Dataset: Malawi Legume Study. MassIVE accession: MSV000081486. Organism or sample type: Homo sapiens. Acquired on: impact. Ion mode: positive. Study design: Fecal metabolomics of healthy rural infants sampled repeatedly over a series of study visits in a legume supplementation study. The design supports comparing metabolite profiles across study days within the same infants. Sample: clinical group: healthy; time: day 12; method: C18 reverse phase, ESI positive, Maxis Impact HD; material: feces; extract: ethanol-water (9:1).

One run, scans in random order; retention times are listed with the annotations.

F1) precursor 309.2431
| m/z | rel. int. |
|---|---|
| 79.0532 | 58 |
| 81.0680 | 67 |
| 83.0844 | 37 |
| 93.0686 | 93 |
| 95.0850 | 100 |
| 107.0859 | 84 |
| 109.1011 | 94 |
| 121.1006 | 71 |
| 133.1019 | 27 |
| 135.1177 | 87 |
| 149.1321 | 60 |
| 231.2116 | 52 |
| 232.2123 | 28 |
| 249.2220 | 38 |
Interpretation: The ion is C19H33O3+. Estimated probability 1.00. Eluted at 365 s.
Fragment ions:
- 249.2220 = C17H29O+ (C2H4O2 lost)
- 231.2116 = C17H27+ (C2H6O3 lost)
- 149.1321 = C11H17+
- 135.1177 = C10H15+
- 133.1019 = C10H13+
- 121.1006 = C9H13+
- 109.1011 = C8H13+
- 107.0859 = C8H11+
- 95.0850 = C7H11+
- 79.0532 = C6H7+

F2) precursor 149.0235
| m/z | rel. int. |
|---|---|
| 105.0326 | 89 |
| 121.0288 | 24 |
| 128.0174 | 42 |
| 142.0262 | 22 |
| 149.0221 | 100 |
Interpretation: The ion is C8H5O3+. Estimated probability 0.98. Eluted at 268 s.
Fragment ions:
- 149.0221 = C8H5O3+ precursor
- 121.0288 = C7H5O2+ (CO lost)
- 105.0326 = C7H5O+ (CO2 lost)

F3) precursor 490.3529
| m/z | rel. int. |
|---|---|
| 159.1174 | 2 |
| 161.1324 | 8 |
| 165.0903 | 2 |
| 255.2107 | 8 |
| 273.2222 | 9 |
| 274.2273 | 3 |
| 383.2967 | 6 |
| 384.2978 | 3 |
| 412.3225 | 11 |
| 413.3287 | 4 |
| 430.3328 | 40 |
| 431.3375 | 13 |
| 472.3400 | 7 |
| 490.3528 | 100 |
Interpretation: C29H48NO5+; most likely C29H47NO5 as [M+H]+. No structure assigned. Estimated probability 0.94. Eluted at 243 s.
Fragment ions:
- 490.3528 = C29H48NO5+ precursor
- 472.3400 = C29H46NO4+ (H2O lost)
- 430.3328 = C27H44NO3+ (C2H4O2 lost)
- 412.3225 = C27H42NO2+ (C2H6O3 lost)
- 273.2222 = C19H29O+
- 255.2107 = C19H27+
- 165.0903 = C10H13O2+
- 161.1324 = C12H17+
- 159.1174 = C12H15+
Possible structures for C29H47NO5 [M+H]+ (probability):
- CC(=O)OC1CC(CO)CNC12OC1CC3C4CCC5CC(O)CCC5(C)C4CCC3(C)C1C2C (in silico), p=15%
- CC(=O)OC1CCC2(C)C(CCC3C2CCC2(C)C3CC3OC4(NCC(CO)CC4O)C(C)C32)C1 (in silico), p=3%
- other, p=82%

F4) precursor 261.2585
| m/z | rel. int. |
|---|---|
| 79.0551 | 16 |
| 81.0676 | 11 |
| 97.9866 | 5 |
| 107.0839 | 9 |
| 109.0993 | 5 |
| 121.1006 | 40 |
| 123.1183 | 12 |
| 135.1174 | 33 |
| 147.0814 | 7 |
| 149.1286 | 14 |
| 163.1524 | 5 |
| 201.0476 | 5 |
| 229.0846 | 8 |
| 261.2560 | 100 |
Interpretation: The ion is C19H33+. Estimated probability 0.93. Eluted at 395 s.
Fragment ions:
- 261.2560 = C19H33+ precursor
- 135.1174 = C10H15+
- 121.1006 = C9H13+
- 79.0551 = C6H7+

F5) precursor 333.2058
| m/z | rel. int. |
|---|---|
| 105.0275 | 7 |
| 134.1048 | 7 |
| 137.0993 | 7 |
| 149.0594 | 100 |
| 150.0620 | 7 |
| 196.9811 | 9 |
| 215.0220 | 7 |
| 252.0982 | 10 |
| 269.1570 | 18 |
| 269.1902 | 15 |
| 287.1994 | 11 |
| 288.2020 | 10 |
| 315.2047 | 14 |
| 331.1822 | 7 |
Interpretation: The ion is C20H29O4+. Estimated probability 0.95. Eluted at 177 s.
Fragment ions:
- 287.1994 = C19H27O2+ (CH2O2 lost)
- 269.1902 = C19H25O+ (CH2O2 + H2O lost)
- 149.0594 = C9H9O2+

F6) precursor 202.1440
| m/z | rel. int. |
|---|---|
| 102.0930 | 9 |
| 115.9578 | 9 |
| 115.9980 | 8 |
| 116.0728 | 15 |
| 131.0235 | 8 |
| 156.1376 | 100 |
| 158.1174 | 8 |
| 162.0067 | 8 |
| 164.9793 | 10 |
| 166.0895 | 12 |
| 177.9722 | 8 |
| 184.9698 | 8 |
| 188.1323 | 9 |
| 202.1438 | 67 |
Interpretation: The ion is C10H20NO3+. Likely class: Carboxylic acids and derivatives. Estimated probability 0.98. Eluted at 42 s.
Fragment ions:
- 202.1438 = C10H20NO3+ precursor
- 158.1174 = C8H16NO2+ (C2H4O lost)
- 156.1376 = C9H18NO+ (CH2O2 lost)
